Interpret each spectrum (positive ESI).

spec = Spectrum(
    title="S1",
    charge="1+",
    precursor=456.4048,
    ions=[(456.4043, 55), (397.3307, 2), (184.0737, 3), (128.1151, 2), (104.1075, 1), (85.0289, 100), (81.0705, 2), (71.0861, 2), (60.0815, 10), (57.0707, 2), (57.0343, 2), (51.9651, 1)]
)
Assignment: acylcarnitine; CAR 20:0; C27H53NO4; [M+H]+. The spectrum gives chain length, not branching or attachment site. RT = 7.6 min.
Peak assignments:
- 456.4043 C27H54NO4+ (precursor)
- 85.0289 C4H5O2+
- 60.0815 C3H10N+

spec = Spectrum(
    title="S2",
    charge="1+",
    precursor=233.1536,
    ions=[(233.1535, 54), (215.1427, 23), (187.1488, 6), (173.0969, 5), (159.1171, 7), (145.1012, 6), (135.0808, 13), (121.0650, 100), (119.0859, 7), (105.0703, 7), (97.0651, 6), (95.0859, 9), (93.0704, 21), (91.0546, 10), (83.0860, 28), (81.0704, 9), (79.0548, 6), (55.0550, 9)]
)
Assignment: The ion is C15H21O2+. (p = 1.00). RT = 5.6 min.
Peak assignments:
- 233.1535 C15H21O2+ (precursor)
- 215.1427 C15H19O+ (H2O lost)
- 187.1488 C14H19+ (CH2O2 lost)
- 173.0969 C12H13O+ (C3H8O lost)
- 159.1171 C12H15+ (C3H6O2 lost)
- 145.1012 C11H13+ (C4H8O2 lost)
- 135.0808 C9H11O+ (C6H10O lost)
- 121.0650 C8H9O+
- 119.0859 C9H11+
- 105.0703 C8H9+
- 97.0651 C6H9O+
- 95.0859 C7H11+
- 93.0704 C7H9+
- 91.0546 C7H7+
- 83.0860 C6H11+
- 81.0704 C6H9+
- 79.0548 C6H7+
- 55.0550 C4H7+

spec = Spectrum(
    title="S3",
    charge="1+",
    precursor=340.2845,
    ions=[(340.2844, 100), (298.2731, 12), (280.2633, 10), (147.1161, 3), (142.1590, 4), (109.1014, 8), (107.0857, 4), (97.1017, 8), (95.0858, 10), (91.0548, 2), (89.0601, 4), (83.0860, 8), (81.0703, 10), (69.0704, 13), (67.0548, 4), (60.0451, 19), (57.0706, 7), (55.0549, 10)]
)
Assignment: The ion is C20H38NO3+. (p = 1.00). RT = 7.6 min.
Peak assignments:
- 340.2844 C20H38NO3+ (precursor)
- 280.2633 C18H34NO+ (C2H4O2 lost)
- 142.1590 C9H20N+
- 109.1014 C8H13+
- 107.0857 C8H11+
- 97.1017 C7H13+
- 95.0858 C7H11+
- 91.0548 C7H7+
- 83.0860 C6H11+
- 81.0703 C6H9+
- 69.0704 C5H9+
- 67.0548 C5H7+
- 60.0451 C2H6NO+
- 57.0706 C4H9+
- 55.0549 C4H7+

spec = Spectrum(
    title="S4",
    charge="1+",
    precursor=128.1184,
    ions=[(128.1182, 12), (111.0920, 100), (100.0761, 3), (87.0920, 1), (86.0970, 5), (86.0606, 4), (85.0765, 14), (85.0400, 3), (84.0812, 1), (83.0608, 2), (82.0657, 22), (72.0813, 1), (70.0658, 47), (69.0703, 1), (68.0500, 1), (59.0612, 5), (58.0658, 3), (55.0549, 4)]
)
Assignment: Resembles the [M+H]+ spectrum of 2-(Piperazin-1-yl)ethanamine (NCCN1CCNCC1, m/z 130.1339); the precursor differs by -H2. Likely C6H13N3, observed as [M+H]+. The link is tentative. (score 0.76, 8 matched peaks). RT = 9.4 min.
Peak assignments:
- 128.1182 C6H14N3+ (precursor)
- 111.0920 C6H11N2+ (NH3 lost)
- 87.0920 C4H11N2+ (C2H3N lost)
- 85.0765 C4H9N2+ (C2H5N lost)
- 84.0812 C5H10N+ (CH4N2 lost)
- 82.0657 C5H8N+ (CH6N2 lost)
- 72.0813 C4H10N+ (C2H4N2 lost)
- 70.0658 C4H8N+ (C2H6N2 lost)
- 68.0500 C4H6N+ (C2H8N2 lost)
- 58.0658 C3H8N+ (C3H6N2 lost)

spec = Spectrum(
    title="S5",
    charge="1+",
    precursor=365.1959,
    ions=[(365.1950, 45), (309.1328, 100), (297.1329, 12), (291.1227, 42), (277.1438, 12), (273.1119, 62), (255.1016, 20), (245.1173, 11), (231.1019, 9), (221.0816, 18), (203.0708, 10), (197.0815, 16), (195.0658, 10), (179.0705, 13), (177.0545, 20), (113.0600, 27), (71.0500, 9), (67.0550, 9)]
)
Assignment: Ion C20H29O6+, likely [M+H]+ of C20H28O6; structure open. (p = 0.85). RT = 5.6 min.
Peak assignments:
- 365.1950 C20H29O6+ (precursor)
- 309.1328 C16H21O6+ (C4H8 lost)
- 297.1329 C15H21O6+ (C5H8 lost)
- 291.1227 C16H19O5+ (C4H10O lost)
- 277.1438 C16H21O4+ (C4H8O2 lost)
- 245.1173 C15H17O3+
- 231.1019 C14H15O3+
- 221.0816 C12H13O4+
- 203.0708 C12H11O3+
- 197.0815 C10H13O4+
- 195.0658 C10H11O4+
- 179.0705 C10H11O3+
- 177.0545 C10H9O3+
- 113.0600 C6H9O2+
- 71.0500 C4H7O+
- 67.0550 C5H7+

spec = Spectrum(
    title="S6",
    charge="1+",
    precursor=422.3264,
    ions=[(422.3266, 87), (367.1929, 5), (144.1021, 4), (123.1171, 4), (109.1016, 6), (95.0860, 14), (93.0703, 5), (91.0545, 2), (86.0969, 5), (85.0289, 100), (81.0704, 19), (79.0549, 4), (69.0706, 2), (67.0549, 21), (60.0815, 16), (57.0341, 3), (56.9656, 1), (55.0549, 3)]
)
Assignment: The ion is C25H44NO4+. Likely class: Fatty Acyls. (p = 1.00). RT = 6.2 min.
Peak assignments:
- 422.3266 C25H44NO4+ (precursor)
- 109.1016 C8H13+
- 95.0860 C7H11+
- 93.0703 C7H9+
- 86.0969 C5H12N+
- 85.0289 C4H5O2+
- 81.0704 C6H9+
- 79.0549 C6H7+
- 67.0549 C5H7+
- 60.0815 C3H10N+

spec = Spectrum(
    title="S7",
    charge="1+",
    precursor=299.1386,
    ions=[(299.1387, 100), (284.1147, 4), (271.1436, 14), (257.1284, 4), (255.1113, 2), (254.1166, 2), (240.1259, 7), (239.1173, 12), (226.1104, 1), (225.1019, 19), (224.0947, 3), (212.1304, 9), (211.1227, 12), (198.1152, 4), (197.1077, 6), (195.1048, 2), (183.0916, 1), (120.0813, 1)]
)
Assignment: Ion C17H19N2O3+, likely [M+H]+ of C17H18N2O3; structure open. (p = 0.80). RT = 9.2 min.
Peak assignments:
- 299.1387 C17H19N2O3+ (precursor)
- 271.1436 C16H19N2O2+ (CO lost)
- 257.1284 C15H17N2O2+ (C2H2O lost)
- 240.1259 C15H16N2O+•
- 225.1019 C14H13N2O+ (C3H6O2 lost)
- 224.0947 C14H12N2O+•
- 212.1304 C14H16N2+•
- 211.1227 C14H15N2+ (C3H4O3 lost)
- 198.1152 C13H14N2+•
- 197.1077 C13H13N2+
- 195.1048 C14H13N+•
- 183.0916 C12H11N2+
- 120.0813 C8H10N+

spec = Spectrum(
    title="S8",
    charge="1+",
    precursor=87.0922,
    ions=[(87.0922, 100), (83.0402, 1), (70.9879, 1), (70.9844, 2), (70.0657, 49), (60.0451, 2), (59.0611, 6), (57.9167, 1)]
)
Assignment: Ion C4H11N2+, likely [M+H]+ of C4H10N2; structure open. (p = 0.96). RT = 8.9 min.
Peak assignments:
- 87.0922 C4H11N2+ (precursor)
- 70.0657 C4H8N+ (NH3 lost)
- 59.0611 C2H7N2+ (C2H4 lost)
Chance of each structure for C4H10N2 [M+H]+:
- 53% Piperazine, C1CNCCN1
- 4% pyrrolidin-3-amine, NC1CCNC1
- 43% not listed

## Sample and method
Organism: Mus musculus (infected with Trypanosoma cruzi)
Mass spectrometer: Q Exactive
Material: blood plasma
Treatment: benznidazole
Extract: methanol (100%)
Health: acute Chagas disease
Method: polar C18, positive mode, Q Exactive
Latitude and longitude as deposited: 35.19 N, 97.44 W
Project: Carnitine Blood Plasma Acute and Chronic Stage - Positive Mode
